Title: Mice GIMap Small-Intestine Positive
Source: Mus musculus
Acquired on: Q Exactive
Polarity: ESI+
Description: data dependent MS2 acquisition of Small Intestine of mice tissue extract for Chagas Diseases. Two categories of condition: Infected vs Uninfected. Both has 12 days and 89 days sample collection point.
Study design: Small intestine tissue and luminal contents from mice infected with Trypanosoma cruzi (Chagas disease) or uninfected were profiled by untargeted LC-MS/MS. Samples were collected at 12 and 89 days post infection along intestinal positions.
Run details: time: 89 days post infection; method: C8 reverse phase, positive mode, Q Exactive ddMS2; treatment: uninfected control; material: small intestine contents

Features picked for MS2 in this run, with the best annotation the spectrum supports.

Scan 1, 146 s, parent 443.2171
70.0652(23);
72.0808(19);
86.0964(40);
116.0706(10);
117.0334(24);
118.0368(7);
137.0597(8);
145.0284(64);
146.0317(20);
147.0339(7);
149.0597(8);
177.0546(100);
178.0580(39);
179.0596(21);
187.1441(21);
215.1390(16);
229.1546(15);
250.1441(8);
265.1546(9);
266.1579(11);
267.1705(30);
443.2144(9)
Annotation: Ion formula C24H31N2O6+; adduct and structure open. Class: Cinnamic acids and derivatives.
Annotated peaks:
- m/z 443.2144 C24H31N2O6+ (precursor)
- m/z 267.1705 C14H23N2O3+
- m/z 265.1546 C14H21N2O3+
- m/z 250.1441 C14H20NO3+
- m/z 229.1546 C11H21N2O3+
- m/z 215.1390 C10H19N2O3+
- m/z 187.1441 C9H19N2O2+
- m/z 177.0546 C10H9O3+
- m/z 149.0597 C9H9O2+
- m/z 145.0284 C9H5O2+
- m/z 137.0597 C8H9O2+
- m/z 117.0334 C8H5O+
- m/z 116.0706 C5H10NO2+
- m/z 86.0964 C5H12N+
- m/z 72.0808 C4H10N+
- m/z 70.0652 C4H8N+

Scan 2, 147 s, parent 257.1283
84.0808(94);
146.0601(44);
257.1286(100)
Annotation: Ion formula C15H17N2O2+; adduct and structure open.
Annotated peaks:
- m/z 257.1286 C15H17N2O2+ (precursor)
- m/z 146.0601 C9H8NO+
- m/z 84.0808 C5H10N+

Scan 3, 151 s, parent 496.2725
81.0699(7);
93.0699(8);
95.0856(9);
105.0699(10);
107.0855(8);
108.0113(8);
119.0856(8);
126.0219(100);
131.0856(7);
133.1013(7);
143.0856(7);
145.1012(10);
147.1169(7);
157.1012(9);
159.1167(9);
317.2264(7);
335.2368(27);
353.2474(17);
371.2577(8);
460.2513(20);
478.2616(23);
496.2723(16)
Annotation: Ion C26H42NO6S+, likely [M+H]+ of C26H41NO6S; structure open. Class: Steroids and steroid derivatives.
Annotated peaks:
- m/z 496.2723 C26H42NO6S+ (precursor)
- m/z 478.2616 C26H40NO5S+ loss of H2O
- m/z 460.2513 C26H38NO4S+ loss of 2 H2O
- m/z 371.2577 C24H35O3+
- m/z 353.2474 C24H33O2+
- m/z 335.2368 C24H31O+
- m/z 317.2264 C24H29+
- m/z 159.1167 C12H15+
- m/z 157.1012 C12H13+
- m/z 147.1169 C11H15+
- m/z 145.1012 C11H13+
- m/z 143.0856 C11H11+
- m/z 133.1013 C10H13+
- m/z 131.0856 C10H11+
- m/z 126.0219 C2H8NO3S+
- m/z 119.0856 C9H11+
- m/z 108.0113 C2H6NO2S+
- m/z 107.0855 C8H11+
- m/z 105.0699 C8H9+
- m/z 95.0856 C7H11+
- m/z 93.0699 C7H9+
- m/z 81.0699 C6H9+

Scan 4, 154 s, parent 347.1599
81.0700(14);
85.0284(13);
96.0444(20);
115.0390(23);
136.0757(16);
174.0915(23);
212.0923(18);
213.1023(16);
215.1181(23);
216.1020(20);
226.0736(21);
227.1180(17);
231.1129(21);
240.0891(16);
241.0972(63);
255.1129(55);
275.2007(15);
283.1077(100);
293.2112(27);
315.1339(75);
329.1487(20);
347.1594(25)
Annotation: Ion formula C18H23N2O5+; adduct and structure open.
Annotated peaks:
- m/z 347.1594 C18H23N2O5+ (precursor)
- m/z 329.1487 C18H21N2O4+ loss of H2O
- m/z 315.1339 C17H19N2O4+ loss of CH4O
- m/z 283.1077 C16H15N2O3+ loss of C2H8O2
- m/z 255.1129 C15H15N2O2+ loss of C3H8O3
- m/z 241.0972 C14H13N2O2+
- m/z 240.0891 C14H12N2O2+•
- m/z 231.1129 C13H15N2O2+
- m/z 227.1180 C14H15N2O+
- m/z 226.0736 C13H10N2O2+•
- m/z 216.1020 C13H14NO2+
- m/z 215.1181 C13H15N2O+
- m/z 213.1023 C13H13N2O+
- m/z 212.0923 C10H14NO4+
- m/z 174.0915 C11H12NO+
- m/z 136.0757 C8H10NO+
- m/z 115.0390 C5H7O3+
- m/z 96.0444 C5H6NO+
- m/z 85.0284 C4H5O2+
- m/z 81.0700 C6H9+

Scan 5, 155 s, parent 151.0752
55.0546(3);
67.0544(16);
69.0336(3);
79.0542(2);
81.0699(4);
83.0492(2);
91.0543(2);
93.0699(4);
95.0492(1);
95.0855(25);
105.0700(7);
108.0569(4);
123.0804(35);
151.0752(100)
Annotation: Ion formula C9H11O2+; adduct and structure open.
Annotated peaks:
- m/z 151.0752 C9H11O2+ (precursor)
- m/z 123.0804 C8H11O+ loss of CO
- m/z 108.0569 C7H8O+•
- m/z 105.0700 C8H9+ loss of CH2O2
- m/z 95.0855 C7H11+ loss of C2O2
- m/z 93.0699 C7H9+ loss of C2H2O2
- m/z 91.0543 C7H7+ loss of C2H4O2
- m/z 83.0492 C5H7O+ loss of C4H4O
- m/z 81.0699 C6H9+ loss of C3H2O2
- m/z 79.0542 C6H7+ loss of C3H4O2
- m/z 69.0336 C4H5O+ loss of C5H6O
- m/z 67.0544 C5H7+ loss of C4H4O2
- m/z 55.0546 C4H7+ loss of C5H4O2

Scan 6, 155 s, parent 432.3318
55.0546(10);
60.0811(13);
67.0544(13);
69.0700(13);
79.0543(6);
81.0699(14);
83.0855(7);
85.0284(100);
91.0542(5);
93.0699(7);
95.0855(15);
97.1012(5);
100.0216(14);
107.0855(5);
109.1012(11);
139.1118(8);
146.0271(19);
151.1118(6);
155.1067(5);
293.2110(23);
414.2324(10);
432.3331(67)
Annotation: [M+H]+ of CAR 16:0;O2, C23H45NO6 (rule-based lipid annotation).
Annotated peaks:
- m/z 432.3331 C23H46NO6+ (precursor)
- m/z 155.1067 C9H15O2+
- m/z 151.1118 C10H15O+
- m/z 139.1118 C9H15O+
- m/z 109.1012 C8H13+
- m/z 107.0855 C8H11+
- m/z 97.1012 C7H13+
- m/z 95.0855 C7H11+
- m/z 93.0699 C7H9+
- m/z 91.0542 C7H7+
- m/z 85.0284 C4H5O2+
- m/z 83.0855 C6H11+
- m/z 81.0699 C6H9+
- m/z 79.0543 C6H7+
- m/z 69.0700 C5H9+
- m/z 67.0544 C5H7+
- m/z 60.0811 C3H10N+
- m/z 55.0546 C4H7+

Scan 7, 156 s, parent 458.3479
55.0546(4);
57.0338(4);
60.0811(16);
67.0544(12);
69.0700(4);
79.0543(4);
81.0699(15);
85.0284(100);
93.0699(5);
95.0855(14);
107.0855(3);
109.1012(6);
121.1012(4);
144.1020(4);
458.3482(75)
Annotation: Level 3: CAR 18:1;O2 | C25H47NO6 | [M+H]+.
Annotated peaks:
- m/z 458.3482 C25H48NO6+ (precursor)
- m/z 144.1020 C7H14NO2+
- m/z 109.1012 C8H13+
- m/z 95.0855 C7H11+
- m/z 93.0699 C7H9+
- m/z 85.0284 C4H5O2+
- m/z 81.0699 C6H9+
- m/z 79.0543 C6H7+
- m/z 69.0700 C5H9+
- m/z 67.0544 C5H7+
- m/z 60.0811 C3H10N+
- m/z 55.0546 C4H7+

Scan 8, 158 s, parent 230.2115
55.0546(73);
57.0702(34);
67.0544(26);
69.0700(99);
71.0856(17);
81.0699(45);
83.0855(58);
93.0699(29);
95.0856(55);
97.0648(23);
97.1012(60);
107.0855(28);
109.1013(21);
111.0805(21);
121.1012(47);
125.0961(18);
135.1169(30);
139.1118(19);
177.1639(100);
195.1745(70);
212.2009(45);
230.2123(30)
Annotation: Ion C13H28NO2+, likely [M+H]+ of C13H27NO2; structure open. Class: Fatty Acyls.
Ranked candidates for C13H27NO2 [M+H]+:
- NC(=O)CCCCCCCCCCCCO (in silico) 0.07
- 13-amino-tridecanoic acid, NCCCCCCCCCCCCC(=O)O 0.05
- 12-aminotridecanoic acid, CC(N)CCCCCCCCCCC(=O)O 0.05
- none of these 0.83
Annotated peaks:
- m/z 230.2123 C13H28NO2+ (precursor)
- m/z 212.2009 C13H26NO+ loss of H2O
- m/z 195.1745 C13H23O+ loss of H2O + NH3
- m/z 177.1639 C13H21+ loss of 2 H2O + NH3
- m/z 135.1169 C10H15+ loss of C3H13NO2
- m/z 125.0961 C8H13O+
- m/z 121.1012 C9H13+
- m/z 111.0805 C7H11O+
- m/z 109.1013 C8H13+
- m/z 107.0855 C8H11+
- m/z 97.1012 C7H13+
- m/z 97.0648 C6H9O+
- m/z 95.0856 C7H11+
- m/z 93.0699 C7H9+
- m/z 83.0855 C6H11+
- m/z 81.0699 C6H9+
- m/z 71.0856 C5H11+
- m/z 69.0700 C5H9+
- m/z 67.0544 C5H7+
- m/z 57.0702 C4H9+
- m/z 55.0546 C4H7+

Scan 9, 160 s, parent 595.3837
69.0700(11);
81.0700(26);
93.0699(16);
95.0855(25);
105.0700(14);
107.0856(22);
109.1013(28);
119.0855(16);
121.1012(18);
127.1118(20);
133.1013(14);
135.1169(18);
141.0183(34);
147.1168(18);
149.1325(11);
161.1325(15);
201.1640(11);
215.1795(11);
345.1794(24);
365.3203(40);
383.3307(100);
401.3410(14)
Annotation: Ion formula C33H55O9+; adduct and structure open. Class: Steroids and steroid derivatives.
Annotated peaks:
- m/z 401.3410 C27H45O2+
- m/z 383.3307 C27H43O+
- m/z 365.3203 C27H41+
- m/z 215.1795 C16H23+
- m/z 201.1640 C15H21+
- m/z 161.1325 C12H17+
- m/z 149.1325 C11H17+
- m/z 147.1168 C11H15+
- m/z 141.0183 C6H5O4+
- m/z 135.1169 C10H15+
- m/z 133.1013 C10H13+
- m/z 127.1118 C8H15O+
- m/z 121.1012 C9H13+
- m/z 119.0855 C9H11+
- m/z 109.1013 C8H13+
- m/z 107.0856 C8H11+
- m/z 105.0700 C8H9+
- m/z 95.0855 C7H11+
- m/z 93.0699 C7H9+
- m/z 81.0700 C6H9+
- m/z 69.0700 C5H9+

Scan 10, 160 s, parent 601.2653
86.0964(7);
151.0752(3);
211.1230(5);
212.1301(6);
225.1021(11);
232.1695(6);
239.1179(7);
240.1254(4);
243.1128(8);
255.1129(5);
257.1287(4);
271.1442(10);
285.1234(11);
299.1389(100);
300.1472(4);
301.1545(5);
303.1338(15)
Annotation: Ion formula C33H37N4O7+; adduct and structure open. Class: Tetrapyrroles and derivatives.
Annotated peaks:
- m/z 303.1338 C16H19N2O4+
- m/z 301.1545 C17H21N2O3+
- m/z 299.1389 C17H19N2O3+
- m/z 285.1234 C16H17N2O3+
- m/z 271.1442 C16H19N2O2+
- m/z 255.1129 C15H15N2O2+
- m/z 243.1128 C14H15N2O2+
- m/z 239.1179 C15H15N2O+
- m/z 232.1695 C15H22NO+
- m/z 225.1021 C14H13N2O+
- m/z 211.1230 C14H15N2+
- m/z 86.0964 C5H12N+

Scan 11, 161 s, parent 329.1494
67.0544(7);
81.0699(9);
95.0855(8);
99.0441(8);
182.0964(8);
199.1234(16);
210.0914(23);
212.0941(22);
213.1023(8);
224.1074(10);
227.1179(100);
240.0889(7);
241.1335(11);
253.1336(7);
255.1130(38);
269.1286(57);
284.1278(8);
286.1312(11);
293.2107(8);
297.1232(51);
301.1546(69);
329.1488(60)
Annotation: Ion C18H21N2O4+, likely [M+H]+ of C18H20N2O4; structure open.
Ranked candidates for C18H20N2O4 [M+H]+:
- C=CC1=C(C)C(=O)NC1=Cc1[nH]c(C=O)c(CCC(=O)OC)c1C 0.13
- CCC1=C2CCc3c([nH]c(C=O)c3CCC(=O)OC)C=C2NC1=O 0.07
- C=CC1=C(C)C(=Cc2[nH]c(C=O)c(CCC(=O)OC)c2C)NC1=O 0.05
- none of these 0.75
Annotated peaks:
- m/z 329.1488 C18H21N2O4+ (precursor)
- m/z 301.1546 C17H21N2O3+ loss of CO
- m/z 297.1232 C17H17N2O3+ loss of CH4O
- m/z 286.1312 C16H18N2O3+•
- m/z 284.1278 C17H18NO3+ loss of CH3NO
- m/z 269.1286 C16H17N2O2+ loss of C2H4O2
- m/z 255.1130 C15H15N2O2+ loss of C3H6O2
- m/z 253.1336 C16H17N2O+ loss of C2H4O3
- m/z 241.1335 C15H17N2O+ loss of C3H4O3
- m/z 227.1179 C14H15N2O+
- m/z 224.1074 C15H14NO+
- m/z 213.1023 C13H13N2O+
- m/z 212.0941 C13H12N2O+•
- m/z 210.0914 C14H12NO+
- m/z 199.1234 C13H15N2+
- m/z 182.0964 C13H12N+
- m/z 99.0441 C5H7O2+
- m/z 95.0855 C7H11+
- m/z 81.0699 C6H9+
- m/z 67.0544 C5H7+

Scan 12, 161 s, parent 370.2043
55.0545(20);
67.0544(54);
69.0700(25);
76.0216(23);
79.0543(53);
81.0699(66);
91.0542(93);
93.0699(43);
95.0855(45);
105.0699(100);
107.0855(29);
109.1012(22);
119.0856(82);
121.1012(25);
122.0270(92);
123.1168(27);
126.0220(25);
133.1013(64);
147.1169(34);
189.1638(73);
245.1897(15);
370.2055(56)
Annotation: Ion C19H32NO4S+, likely [M+H]+ of C19H31NO4S; structure open.
Ranked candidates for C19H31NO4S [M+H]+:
- CCCCCCCC=CC=CC=CC(CC(=O)O)SCC(N)C(=O)O (in silico) 0.14
- none of these 0.86
Annotated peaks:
- m/z 370.2055 C19H32NO4S+ (precursor)
- m/z 245.1897 C17H25O+
- m/z 189.1638 C14H21+
- m/z 147.1169 C11H15+
- m/z 133.1013 C10H13+
- m/z 126.0220 C2H8NO3S+
- m/z 123.1168 C9H15+
- m/z 122.0270 C3H8NO2S+
- m/z 121.1012 C9H13+
- m/z 119.0856 C9H11+
- m/z 109.1012 C8H13+
- m/z 107.0855 C8H11+
- m/z 105.0699 C8H9+
- m/z 95.0855 C7H11+
- m/z 93.0699 C7H9+
- m/z 91.0542 C7H7+
- m/z 81.0699 C6H9+
- m/z 79.0543 C6H7+
- m/z 76.0216 C2H6NS+
- m/z 69.0700 C5H9+
- m/z 67.0544 C5H7+
- m/z 55.0545 C4H7+

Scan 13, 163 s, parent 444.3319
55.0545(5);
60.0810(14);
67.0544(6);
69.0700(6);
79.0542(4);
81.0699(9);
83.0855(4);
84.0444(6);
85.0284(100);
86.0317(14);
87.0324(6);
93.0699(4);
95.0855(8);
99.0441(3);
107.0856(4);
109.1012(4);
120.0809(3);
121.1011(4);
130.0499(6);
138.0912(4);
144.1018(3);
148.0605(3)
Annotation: Lipid: CAR 17:1;O2 (C24H45NO6, [M+H]+). The places of the oxygens and of any double bond are not determined.
Annotated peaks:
- m/z 130.0499 C5H8NO3+
- m/z 109.1012 C8H13+
- m/z 95.0855 C7H11+
- m/z 85.0284 C4H5O2+
- m/z 84.0444 C4H6NO+
- m/z 81.0699 C6H9+
- m/z 79.0542 C6H7+
- m/z 69.0700 C5H9+
- m/z 67.0544 C5H7+
- m/z 60.0810 C3H10N+
- m/z 55.0545 C4H7+

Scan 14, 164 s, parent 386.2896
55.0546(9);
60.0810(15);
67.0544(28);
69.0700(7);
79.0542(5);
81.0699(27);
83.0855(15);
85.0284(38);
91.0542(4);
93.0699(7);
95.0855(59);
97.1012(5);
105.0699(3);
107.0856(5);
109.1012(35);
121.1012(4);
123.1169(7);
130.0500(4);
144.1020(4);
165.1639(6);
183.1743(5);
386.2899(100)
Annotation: Level 3: CAR 14:1;O | C21H39NO5 | [M+H]+. Only the carbons, unsaturation and extra oxygens of the chain are known.
Annotated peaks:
- m/z 386.2899 C21H40NO5+ (precursor)
- m/z 183.1743 C12H23O+
- m/z 165.1639 C12H21+
- m/z 144.1020 C7H14NO2+
- m/z 130.0500 C5H8NO3+
- m/z 123.1169 C9H15+
- m/z 121.1012 C9H13+
- m/z 109.1012 C8H13+
- m/z 107.0856 C8H11+
- m/z 105.0699 C8H9+
- m/z 97.1012 C7H13+
- m/z 95.0855 C7H11+
- m/z 93.0699 C7H9+
- m/z 91.0542 C7H7+
- m/z 85.0284 C4H5O2+
- m/z 83.0855 C6H11+
- m/z 81.0699 C6H9+
- m/z 79.0542 C6H7+
- m/z 69.0700 C5H9+
- m/z 67.0544 C5H7+
- m/z 60.0810 C3H10N+
- m/z 55.0546 C4H7+

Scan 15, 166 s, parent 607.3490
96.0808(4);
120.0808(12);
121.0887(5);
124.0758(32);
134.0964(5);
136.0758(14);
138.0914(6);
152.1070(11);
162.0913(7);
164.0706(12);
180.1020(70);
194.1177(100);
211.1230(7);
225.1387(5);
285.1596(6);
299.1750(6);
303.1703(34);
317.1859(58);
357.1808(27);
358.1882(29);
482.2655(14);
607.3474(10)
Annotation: Ion C34H47N4O6+, likely [M+H]+ of C34H46N4O6; structure open. Class: Tetrapyrroles and derivatives.
Annotated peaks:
- m/z 607.3474 C34H47N4O6+ (precursor)
- m/z 482.2655 C27H36N3O5+
- m/z 358.1882 C20H26N2O4+•
- m/z 357.1808 C20H25N2O4+
- m/z 317.1859 C18H25N2O3+
- m/z 303.1703 C17H23N2O3+
- m/z 299.1750 C18H23N2O2+
- m/z 285.1596 C17H21N2O2+
- m/z 225.1387 C15H17N2+
- m/z 211.1230 C14H15N2+
- m/z 194.1177 C11H16NO2+
- m/z 180.1020 C10H14NO2+
- m/z 164.0706 C9H10NO2+
- m/z 162.0913 C10H12NO+
- m/z 152.1070 C9H14NO+
- m/z 138.0914 C8H12NO+
- m/z 136.0758 C8H10NO+
- m/z 134.0964 C9H12N+
- m/z 124.0758 C7H10NO+
- m/z 120.0808 C8H10N+

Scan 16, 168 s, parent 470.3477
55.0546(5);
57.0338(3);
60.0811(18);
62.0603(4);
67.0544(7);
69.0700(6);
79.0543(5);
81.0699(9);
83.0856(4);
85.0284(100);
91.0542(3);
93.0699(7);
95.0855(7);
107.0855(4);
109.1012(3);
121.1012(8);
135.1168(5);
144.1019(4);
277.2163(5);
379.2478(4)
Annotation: [M+H]+ of CAR 19:2;O2, C26H47NO6 (rule-based lipid annotation).
Annotated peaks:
- m/z 277.2163 C18H29O2+
- m/z 144.1019 C7H14NO2+
- m/z 135.1168 C10H15+
- m/z 121.1012 C9H13+
- m/z 107.0855 C8H11+
- m/z 95.0855 C7H11+
- m/z 93.0699 C7H9+
- m/z 85.0284 C4H5O2+
- m/z 81.0699 C6H9+
- m/z 79.0543 C6H7+
- m/z 69.0700 C5H9+
- m/z 67.0544 C5H7+
- m/z 60.0811 C3H10N+
- m/z 55.0546 C4H7+

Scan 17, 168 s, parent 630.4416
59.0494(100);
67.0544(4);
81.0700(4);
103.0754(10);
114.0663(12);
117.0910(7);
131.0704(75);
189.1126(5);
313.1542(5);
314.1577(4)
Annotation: Ion C30H64NO12+, likely [M+NH4]+ of C30H60O12; structure open.
Ranked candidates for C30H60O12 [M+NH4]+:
- CC(O)COC(C)COC(C)COC(C)COC(C)COC(C)COC(C)COC(C)COC(C)COC(C)C(=O)O (in silico) 0.11
- CC(O)COC(C)COC(C)COC(C)COC(C)COC(C)COC(C)COC(C)COC(C)COCCC(=O)O 0.04
- none of these 0.85
Annotated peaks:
- m/z 189.1126 C9H17O4+
- m/z 131.0704 C6H11O3+
- m/z 117.0910 C6H13O2+
- m/z 103.0754 C5H11O2+
- m/z 59.0494 C3H7O+

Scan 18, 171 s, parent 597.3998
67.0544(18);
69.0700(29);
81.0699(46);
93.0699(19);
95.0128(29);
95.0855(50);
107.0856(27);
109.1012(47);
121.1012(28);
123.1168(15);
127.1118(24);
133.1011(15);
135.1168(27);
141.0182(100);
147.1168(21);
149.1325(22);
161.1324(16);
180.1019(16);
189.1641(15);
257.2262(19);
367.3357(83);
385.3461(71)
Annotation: Ion C33H57O9+, likely [M+H]+ of C33H56O9; structure open. Class: Steroids and steroid derivatives.
Annotated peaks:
- m/z 385.3461 C27H45O+
- m/z 367.3357 C27H43+
- m/z 257.2262 C19H29+
- m/z 189.1641 C14H21+
- m/z 161.1324 C12H17+
- m/z 149.1325 C11H17+
- m/z 147.1168 C11H15+
- m/z 141.0182 C6H5O4+
- m/z 135.1168 C10H15+
- m/z 133.1011 C10H13+
- m/z 127.1118 C8H15O+
- m/z 123.1168 C9H15+
- m/z 121.1012 C9H13+
- m/z 109.1012 C8H13+
- m/z 107.0856 C8H11+
- m/z 95.0855 C7H11+
- m/z 95.0128 C5H3O2+
- m/z 93.0699 C7H9+
- m/z 81.0699 C6H9+
- m/z 69.0700 C5H9+
- m/z 67.0544 C5H7+

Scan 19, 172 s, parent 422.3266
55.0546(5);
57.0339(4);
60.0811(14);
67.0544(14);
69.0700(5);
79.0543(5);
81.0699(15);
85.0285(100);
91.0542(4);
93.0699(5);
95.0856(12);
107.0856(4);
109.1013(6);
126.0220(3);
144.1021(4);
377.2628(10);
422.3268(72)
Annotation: Ion formula C25H44NO4+; adduct and structure open.
Annotated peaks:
- m/z 422.3268 C25H44NO4+ (precursor)
- m/z 109.1013 C8H13+
- m/z 95.0856 C7H11+
- m/z 93.0699 C7H9+
- m/z 85.0285 C4H5O2+
- m/z 81.0699 C6H9+
- m/z 79.0543 C6H7+
- m/z 69.0700 C5H9+
- m/z 67.0544 C5H7+
- m/z 60.0811 C3H10N+
- m/z 55.0546 C4H7+

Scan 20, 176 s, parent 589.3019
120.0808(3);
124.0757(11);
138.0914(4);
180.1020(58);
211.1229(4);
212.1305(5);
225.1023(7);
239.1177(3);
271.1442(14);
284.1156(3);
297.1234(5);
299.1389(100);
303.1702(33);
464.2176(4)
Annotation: Ion C33H41N4O6+, likely [M+H]+ of C33H40N4O6; structure open. Class: Tetrapyrroles and derivatives.
Annotated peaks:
- m/z 464.2176 C26H30N3O5+
- m/z 303.1702 C17H23N2O3+
- m/z 299.1389 C17H19N2O3+
- m/z 297.1234 C17H17N2O3+
- m/z 271.1442 C16H19N2O2+
- m/z 225.1023 C14H13N2O+
- m/z 211.1229 C14H15N2+
- m/z 180.1020 C10H14NO2+
- m/z 124.0757 C7H10NO+

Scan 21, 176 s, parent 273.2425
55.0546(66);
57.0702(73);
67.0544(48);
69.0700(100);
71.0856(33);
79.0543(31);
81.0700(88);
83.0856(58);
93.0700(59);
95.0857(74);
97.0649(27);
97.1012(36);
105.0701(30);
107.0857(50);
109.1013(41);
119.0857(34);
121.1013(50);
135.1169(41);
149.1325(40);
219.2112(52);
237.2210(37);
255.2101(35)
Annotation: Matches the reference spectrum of 16-hydroxypalmitic acid. Formula C16H32O3, ion [M+H]+, structure O=C(O)CCCCCCCCCCCCCCCO. Shorthand FA 16:0;O. Chain, branch and double-bond positions are not determined.
Annotated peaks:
- m/z 237.2210 C16H29O+ loss of 2 H2O
- m/z 219.2112 C16H27+ loss of 3 H2O
- m/z 149.1325 C11H17+
- m/z 135.1169 C10H15+
- m/z 121.1013 C9H13+
- m/z 109.1013 C8H13+
- m/z 107.0857 C8H11+
- m/z 97.1012 C7H13+
- m/z 97.0649 C6H9O+
- m/z 95.0857 C7H11+
- m/z 93.0700 C7H9+
- m/z 83.0856 C6H11+
- m/z 81.0700 C6H9+
- m/z 79.0543 C6H7+
- m/z 71.0856 C5H11+
- m/z 69.0700 C5H9+
- m/z 67.0544 C5H7+
- m/z 57.0702 C4H9+
- m/z 55.0546 C4H7+

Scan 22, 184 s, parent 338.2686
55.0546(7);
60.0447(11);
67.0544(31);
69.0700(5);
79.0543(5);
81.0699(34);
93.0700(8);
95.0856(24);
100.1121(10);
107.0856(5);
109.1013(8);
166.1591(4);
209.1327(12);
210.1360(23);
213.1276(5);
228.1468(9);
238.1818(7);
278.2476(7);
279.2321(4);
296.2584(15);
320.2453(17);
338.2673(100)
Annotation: Ion formula C20H36NO3+; adduct and structure open.
Annotated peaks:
- m/z 338.2673 C20H36NO3+ (precursor)
- m/z 296.2584 C18H34NO2+ loss of C2H2O
- m/z 279.2321 C18H31O2+ loss of C2H5NO
- m/z 278.2476 C18H32NO+ loss of C2H4O2
- m/z 166.1591 C11H20N+
- m/z 109.1013 C8H13+
- m/z 107.0856 C8H11+
- m/z 100.1121 C6H14N+
- m/z 95.0856 C7H11+
- m/z 93.0700 C7H9+
- m/z 81.0699 C6H9+
- m/z 79.0543 C6H7+
- m/z 69.0700 C5H9+
- m/z 67.0544 C5H7+
- m/z 60.0447 C2H6NO+
- m/z 55.0546 C4H7+

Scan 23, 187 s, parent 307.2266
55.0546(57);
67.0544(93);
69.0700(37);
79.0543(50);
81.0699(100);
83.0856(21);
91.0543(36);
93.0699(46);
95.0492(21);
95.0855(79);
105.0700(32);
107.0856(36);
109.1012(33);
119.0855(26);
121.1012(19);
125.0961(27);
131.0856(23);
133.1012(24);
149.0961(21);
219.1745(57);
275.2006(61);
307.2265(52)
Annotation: Ion formula C19H31O3+; adduct and structure open.
Annotated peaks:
- m/z 307.2265 C19H31O3+ (precursor)
- m/z 275.2006 C18H27O2+ loss of CH4O
- m/z 219.1745 C15H23O+ loss of C4H8O2
- m/z 149.0961 C10H13O+
- m/z 133.1012 C10H13+
- m/z 131.0856 C10H11+
- m/z 125.0961 C8H13O+
- m/z 121.1012 C9H13+
- m/z 119.0855 C9H11+
- m/z 109.1012 C8H13+
- m/z 107.0856 C8H11+
- m/z 105.0700 C8H9+
- m/z 95.0855 C7H11+
- m/z 95.0492 C6H7O+
- m/z 93.0699 C7H9+
- m/z 91.0543 C7H7+
- m/z 83.0856 C6H11+
- m/z 81.0699 C6H9+
- m/z 79.0543 C6H7+
- m/z 69.0700 C5H9+
- m/z 67.0544 C5H7+
- m/z 55.0546 C4H7+

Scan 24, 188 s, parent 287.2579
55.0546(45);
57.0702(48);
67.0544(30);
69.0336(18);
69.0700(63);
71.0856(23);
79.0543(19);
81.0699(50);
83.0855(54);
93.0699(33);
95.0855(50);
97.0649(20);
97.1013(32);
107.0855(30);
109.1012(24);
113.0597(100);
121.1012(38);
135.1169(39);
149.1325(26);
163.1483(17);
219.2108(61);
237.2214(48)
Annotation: Ion C17H35O3+, likely [M+H]+ of C17H34O3; structure open. Class: Fatty Acyls.
Ranked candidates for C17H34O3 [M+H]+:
- methyl 9-hydroxyhexadecanoate, CCCCCCCC(O)CCCCCCCC(=O)OC 0.06
- Methyl 16-hydroxyhexadecanoate, COC(=O)CCCCCCCCCCCCCCCO 0.05
- none of these 0.89
Annotated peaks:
- m/z 237.2214 C16H29O+ loss of CH6O2
- m/z 219.2108 C16H27+ loss of CH8O3
- m/z 149.1325 C11H17+
- m/z 135.1169 C10H15+
- m/z 121.1012 C9H13+
- m/z 113.0597 C6H9O2+
- m/z 109.1012 C8H13+
- m/z 107.0855 C8H11+
- m/z 97.1013 C7H13+
- m/z 97.0649 C6H9O+
- m/z 95.0855 C7H11+
- m/z 93.0699 C7H9+
- m/z 83.0855 C6H11+
- m/z 81.0699 C6H9+
- m/z 79.0543 C6H7+
- m/z 71.0856 C5H11+
- m/z 69.0700 C5H9+
- m/z 69.0336 C4H5O+
- m/z 67.0544 C5H7+
- m/z 57.0702 C4H9+
- m/z 55.0546 C4H7+

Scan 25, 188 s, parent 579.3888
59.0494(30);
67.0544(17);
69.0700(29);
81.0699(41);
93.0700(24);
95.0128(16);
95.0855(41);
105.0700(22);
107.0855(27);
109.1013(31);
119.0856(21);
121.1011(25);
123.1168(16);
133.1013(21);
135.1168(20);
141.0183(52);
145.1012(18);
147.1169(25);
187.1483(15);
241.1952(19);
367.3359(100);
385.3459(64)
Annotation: Ion formula C33H55O8+; adduct and structure open.
Annotated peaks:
- m/z 385.3459 C27H45O+
- m/z 367.3359 C27H43+
- m/z 241.1952 C18H25+
- m/z 187.1483 C14H19+
- m/z 147.1169 C11H15+
- m/z 145.1012 C11H13+
- m/z 141.0183 C6H5O4+
- m/z 135.1168 C10H15+
- m/z 133.1013 C10H13+
- m/z 123.1168 C9H15+
- m/z 121.1011 C9H13+
- m/z 119.0856 C9H11+
- m/z 109.1013 C8H13+
- m/z 107.0855 C8H11+
- m/z 105.0700 C8H9+
- m/z 95.0855 C7H11+
- m/z 95.0128 C5H3O2+
- m/z 93.0700 C7H9+
- m/z 81.0699 C6H9+
- m/z 69.0700 C5H9+
- m/z 67.0544 C5H7+
- m/z 59.0494 C3H7O+
